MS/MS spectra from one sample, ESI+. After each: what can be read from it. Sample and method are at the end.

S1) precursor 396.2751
top: 378.2639 [C22H36NO4+]	106.0864 [C4H12NO2+]	88.0758 [C4H10NO+] | high: 396.2756 [C22H38NO5+ precursor]	379.2667	133.0859	89.0598 | mid: 291.1954 [C18H27O3+]	258.1704 [C13H24NO4+]	240.1602 [C13H22NO3+]	165.0910 [C10H13O2+]	87.0443 [C4H7O2+]	73.0287 [C3H5O2+]	70.0655 [C4H8N+]
Identity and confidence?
Best ion formula, uncertain: C22H38NO5+. tR 4.1 min.

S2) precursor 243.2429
top: 212.2009 [C13H26NO+] | high: 243.2431 [C14H31N2O+ precursor] | mid: 226.2166 [C14H28NO+]	213.2042	155.1431 [C10H19O+]
Which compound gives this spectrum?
Likely formula C14H30N2O ([M+H]+, ion C14H31N2O+). tR 4.2 min.
Ranked candidates for C14H30N2O [M+H]+: N-[3-(methylamino)propyl]decanamide, CCCCCCCCCC(=O)NCCCNC (in silico): 18% | none of these: 82%

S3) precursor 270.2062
top: 170.1177 [C9H16NO2+] | high: 252.1959 [C15H26NO2+]	152.1071 [C9H14NO+]	124.1122 [C8H14N+]	100.1121 [C6H14N+] | mid: 270.2065 [C15H28NO3+ precursor]	107.0855 [C8H11+]	83.0857 [C6H11+]
Best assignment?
Likely formula C15H27NO3 ([M+H]+, ion C15H28NO3+). tR 4.4 min.

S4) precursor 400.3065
top: 106.0863 [C4H12NO2+]	88.0758 [C4H10NO+] | high: 382.2957 [C22H40NO4+]	364.2849 [C22H38NO3+]	336.2899 [C21H38NO2+]	105.0699 [C8H9+] | mid: 400.3044 [C22H42NO5+ precursor]	382.3445	381.3460	381.2831	363.2720	354.3010 [C21H40NO3+]	337.2926	318.2786 [C21H36NO+]	119.0494 [C8H7O+]	70.0654 [C4H8N+]
Best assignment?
Likely formula C22H41NO5 ([M+H]+, ion C22H42NO5+). tR 4.5 min.

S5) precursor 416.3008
top: 398.2901 [C22H40NO5+]	106.0863 [C4H12NO2+]	88.0758 [C4H10NO+] | high: 380.2805 [C22H38NO4+]	89.0599 | mid: 416.3005 [C22H42NO6+ precursor]	399.2950	156.1383 [C9H18NO+]	133.0857	70.0655 [C4H8N+]
What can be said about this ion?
The ion is C22H42NO6+. Class: Fatty Acyls. tR 4.5 min.

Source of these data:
Organism: Mus musculus
Mass spectrometer: Q Exactive
Sample metadata: treatment: control (no sleep deprivation); health: healthy; method: C18 reverse phase, positive mode, Q Exactive; extract: methanol-water (4:1); strain: C57BL/6N; material: serum
Project: ONR Primary - plasma
Tags: sleep, GNPS, plasma, metabolomics
Repository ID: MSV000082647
